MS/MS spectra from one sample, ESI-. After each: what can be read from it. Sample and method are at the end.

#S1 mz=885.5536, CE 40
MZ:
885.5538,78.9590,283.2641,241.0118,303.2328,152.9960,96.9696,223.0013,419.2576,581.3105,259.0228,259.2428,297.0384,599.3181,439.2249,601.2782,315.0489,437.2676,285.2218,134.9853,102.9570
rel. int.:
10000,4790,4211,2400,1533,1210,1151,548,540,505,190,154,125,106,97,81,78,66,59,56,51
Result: Head-group and chain ions give phosphatidylinositol: PI 18:0_20:4, C47H83O13P, [M-H]-. Retention 735 s.
Fragment ions: 78.9590 = O3P-; 96.9696 = H2O4P-; 152.9960 = C3H6O5P-; 223.0013 = C6H8O7P-; 241.0118 = C6H10O8P-; 283.2641 = C18H35O2-; 303.2328 = C20H31O2-; 581.3105 = C27H50O11P-; 885.5538 = precursor

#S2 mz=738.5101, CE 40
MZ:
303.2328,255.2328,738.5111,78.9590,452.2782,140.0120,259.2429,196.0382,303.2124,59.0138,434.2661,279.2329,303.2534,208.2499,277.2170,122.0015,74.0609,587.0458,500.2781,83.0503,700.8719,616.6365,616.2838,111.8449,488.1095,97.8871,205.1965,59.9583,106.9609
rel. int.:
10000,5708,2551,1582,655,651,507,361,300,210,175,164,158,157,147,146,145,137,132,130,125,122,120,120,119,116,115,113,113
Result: Level 3: PE 16:0_20:4 | C41H74NO8P | [M-H]-. Retention 736 s.
Fragment ions: 78.9590 = O3P-; 140.0120 = C2H7NO4P-; 255.2328 = C16H31O2-; 259.2429 = C19H31-; 303.2328 = C20H31O2-; 452.2782 = C21H43NO7P-; 738.5111 = precursor

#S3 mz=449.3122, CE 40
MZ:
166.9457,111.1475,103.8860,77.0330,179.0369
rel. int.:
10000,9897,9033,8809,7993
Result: No confident match or formula. Retention 733 s.

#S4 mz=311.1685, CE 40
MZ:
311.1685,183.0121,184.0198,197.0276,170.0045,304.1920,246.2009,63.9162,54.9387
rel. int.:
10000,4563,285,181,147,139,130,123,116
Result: C17H27O3S-; most likely C17H28O3S as [M-H]-. No structure assigned. Likely class: Benzene and substituted derivatives. Confidence 0.99. Retention 736 s.
Candidates for C17H28O3S [M-H]-, with the chance of each: 4-undecan-3-ylbenzenesulfonic acid, CCCCCCCCC(CC)c1ccc(S(=O)(=O)O)cc1, p=0.13; 4-undecan-6-ylbenzenesulfonic acid, CCCCCC(CCCCC)c1ccc(S(=O)(=O)O)cc1, p=0.11; C11-LAS, CCCCCCC(CCCC)c1ccc(S(=O)(=O)O)cc1, p=0.07; 4-undecan-2-ylbenzenesulfonic acid, CCCCCCCCCC(C)c1ccc(S(=O)(=O)O)cc1, p=0.07; something else, p=0.62
Fragment ions: 183.0121 = C8H7O3S-; 311.1685 = precursor

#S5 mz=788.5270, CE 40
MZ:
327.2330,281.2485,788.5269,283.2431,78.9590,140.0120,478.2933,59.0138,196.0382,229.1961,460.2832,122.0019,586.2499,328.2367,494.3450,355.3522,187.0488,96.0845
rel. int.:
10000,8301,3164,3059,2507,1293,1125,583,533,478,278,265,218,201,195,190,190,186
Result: Lipid: PE 18:1_22:6 (C45H76NO8P, [M-H]-). Retention 734 s.
Fragment ions: 59.0138 = C2H3O2-; 78.9590 = O3P-; 140.0120 = C2H7NO4P-; 196.0382 = C5H11NO5P-; 229.1961 = C17H25-; 281.2485 = C18H33O2-; 283.2431 = C21H31-; 327.2330 = C22H31O2-; 478.2933 = C23H45NO7P-; 788.5269 = precursor

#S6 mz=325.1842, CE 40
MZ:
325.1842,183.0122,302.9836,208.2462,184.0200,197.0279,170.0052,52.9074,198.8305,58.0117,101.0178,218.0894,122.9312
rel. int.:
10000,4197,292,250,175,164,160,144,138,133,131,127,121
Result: C18H29O3S-; most likely C18H30O3S as [M-H]-. No structure assigned. Likely class: Benzene and substituted derivatives. Confidence 0.97. Retention 733 s.
Candidates for C18H30O3S [M-H]-, with the chance of each: 4-dodecan-3-ylbenzenesulfonic acid, CCCCCCCCCC(CC)c1ccc(S(=O)(=O)O)cc1, p=0.14; 4-dodecan-6-ylbenzenesulfonic acid, CCCCCCC(CCCCC)c1ccc(S(=O)(=O)O)cc1, p=0.12; 4-dodecan-2-ylbenzenesulfonic acid, CCCCCCCCCCC(C)c1ccc(S(=O)(=O)O)cc1, p=0.06; Dodecylbenzenesulfonic acid, CCCCCCCCCCCCc1ccc(S(=O)(=O)O)cc1, p=0.05; something else, p=0.63
Fragment ions: 183.0122 = C8H7O3S-; 325.1842 = precursor

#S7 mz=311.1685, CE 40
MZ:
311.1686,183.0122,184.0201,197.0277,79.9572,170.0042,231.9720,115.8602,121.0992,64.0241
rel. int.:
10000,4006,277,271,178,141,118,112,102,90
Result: C17H27O3S-; most likely C17H28O3S as [M-H]-. No structure assigned. Likely class: Benzene and substituted derivatives. Confidence 0.99. Retention 732 s.
Candidates for C17H28O3S [M-H]-, with the chance of each: 4-undecan-3-ylbenzenesulfonic acid, CCCCCCCCC(CC)c1ccc(S(=O)(=O)O)cc1, p=0.13; 4-undecan-6-ylbenzenesulfonic acid, CCCCCC(CCCCC)c1ccc(S(=O)(=O)O)cc1, p=0.11; C11-LAS, CCCCCCC(CCCC)c1ccc(S(=O)(=O)O)cc1, p=0.07; 4-undecan-2-ylbenzenesulfonic acid, CCCCCCCCCC(C)c1ccc(S(=O)(=O)O)cc1, p=0.07; something else, p=0.62
Fragment ions: 183.0122 = C8H7O3S-; 197.0277 = C9H9O3S-; 311.1686 = precursor

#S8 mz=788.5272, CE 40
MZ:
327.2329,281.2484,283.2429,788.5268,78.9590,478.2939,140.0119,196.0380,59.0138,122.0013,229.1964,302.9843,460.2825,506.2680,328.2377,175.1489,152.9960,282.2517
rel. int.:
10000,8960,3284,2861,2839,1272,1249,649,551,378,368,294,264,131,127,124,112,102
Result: [M-H]- of PE 18:1_22:6, C45H76NO8P (rule-based lipid annotation). Double-bond positions are not determined. Retention 737 s.
Fragment ions: 59.0138 = C2H3O2-; 78.9590 = O3P-; 140.0119 = C2H7NO4P-; 196.0380 = C5H11NO5P-; 281.2484 = C18H33O2-; 283.2429 = C21H31-; 327.2329 = C22H31O2-; 788.5268 = precursor

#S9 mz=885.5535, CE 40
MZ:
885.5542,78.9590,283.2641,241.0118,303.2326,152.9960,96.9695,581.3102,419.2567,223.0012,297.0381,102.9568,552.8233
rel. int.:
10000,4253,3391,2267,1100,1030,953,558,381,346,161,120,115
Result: Head-group and chain ions give phosphatidylinositol: PI 18:0_20:4, C47H83O13P, [M-H]-. Retention 739 s.
Fragment ions: 78.9590 = O3P-; 96.9695 = H2O4P-; 152.9960 = C3H6O5P-; 223.0012 = C6H8O7P-; 241.0118 = C6H10O8P-; 283.2641 = C18H35O2-; 303.2326 = C20H31O2-; 419.2567 = C21H40O6P-; 581.3102 = C27H50O11P-; 885.5542 = precursor

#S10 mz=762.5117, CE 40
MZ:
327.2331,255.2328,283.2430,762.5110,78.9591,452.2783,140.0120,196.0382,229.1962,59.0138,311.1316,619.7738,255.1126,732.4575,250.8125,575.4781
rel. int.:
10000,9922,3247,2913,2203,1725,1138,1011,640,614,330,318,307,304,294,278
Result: Head-group and chain ions give phosphatidylethanolamine: PE 16:0_22:6, C43H74NO8P, [M-H]-. Retention 738 s.
Fragment ions: 59.0138 = C2H3O2-; 78.9591 = O3P-; 140.0120 = C2H7NO4P-; 196.0382 = C5H11NO5P-; 229.1962 = C17H25-; 255.2328 = C16H31O2-; 283.2430 = C21H31-; 327.2331 = C22H31O2-; 762.5110 = precursor

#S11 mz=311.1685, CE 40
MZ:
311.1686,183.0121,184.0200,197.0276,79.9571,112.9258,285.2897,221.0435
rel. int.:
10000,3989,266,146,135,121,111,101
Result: C17H27O3S-; most likely C17H28O3S as [M-H]-. No structure assigned. Likely class: Benzene and substituted derivatives. Confidence 0.99. Retention 728 s.
Candidates for C17H28O3S [M-H]-, with the chance of each: 4-undecan-3-ylbenzenesulfonic acid, CCCCCCCCC(CC)c1ccc(S(=O)(=O)O)cc1, p=0.13; 4-undecan-6-ylbenzenesulfonic acid, CCCCCC(CCCCC)c1ccc(S(=O)(=O)O)cc1, p=0.11; C11-LAS, CCCCCCC(CCCC)c1ccc(S(=O)(=O)O)cc1, p=0.07; 4-undecan-2-ylbenzenesulfonic acid, CCCCCCCCCC(C)c1ccc(S(=O)(=O)O)cc1, p=0.07; something else, p=0.62
Fragment ions: 183.0121 = C8H7O3S-; 311.1686 = precursor

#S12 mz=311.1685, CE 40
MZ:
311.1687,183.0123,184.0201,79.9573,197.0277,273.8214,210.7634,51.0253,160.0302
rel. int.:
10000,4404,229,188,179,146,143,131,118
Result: C17H27O3S-; most likely C17H28O3S as [M-H]-. No structure assigned. Confidence 0.98. Retention 739 s.
Candidates for C17H28O3S [M-H]-, with the chance of each: 4-undecan-3-ylbenzenesulfonic acid, CCCCCCCCC(CC)c1ccc(S(=O)(=O)O)cc1, p=0.13; 4-undecan-6-ylbenzenesulfonic acid, CCCCCC(CCCCC)c1ccc(S(=O)(=O)O)cc1, p=0.11; C11-LAS, CCCCCCC(CCCC)c1ccc(S(=O)(=O)O)cc1, p=0.07; 4-undecan-2-ylbenzenesulfonic acid, CCCCCCCCCC(C)c1ccc(S(=O)(=O)O)cc1, p=0.07; something else, p=0.62
Fragment ions: 183.0123 = C8H7O3S-; 197.0277 = C9H9O3S-; 311.1687 = precursor

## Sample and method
Species: Mus musculus
Mass spectrometer: Thermo Q Exactive HF hybrid Orbitrap
Study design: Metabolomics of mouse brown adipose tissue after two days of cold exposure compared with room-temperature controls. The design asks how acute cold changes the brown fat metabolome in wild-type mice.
Treatment: cold exposure 4 C
Material: brown adipose tissue
Method: negative mode, BEH C18
Genotype: wild type
Time: 2 days
Study: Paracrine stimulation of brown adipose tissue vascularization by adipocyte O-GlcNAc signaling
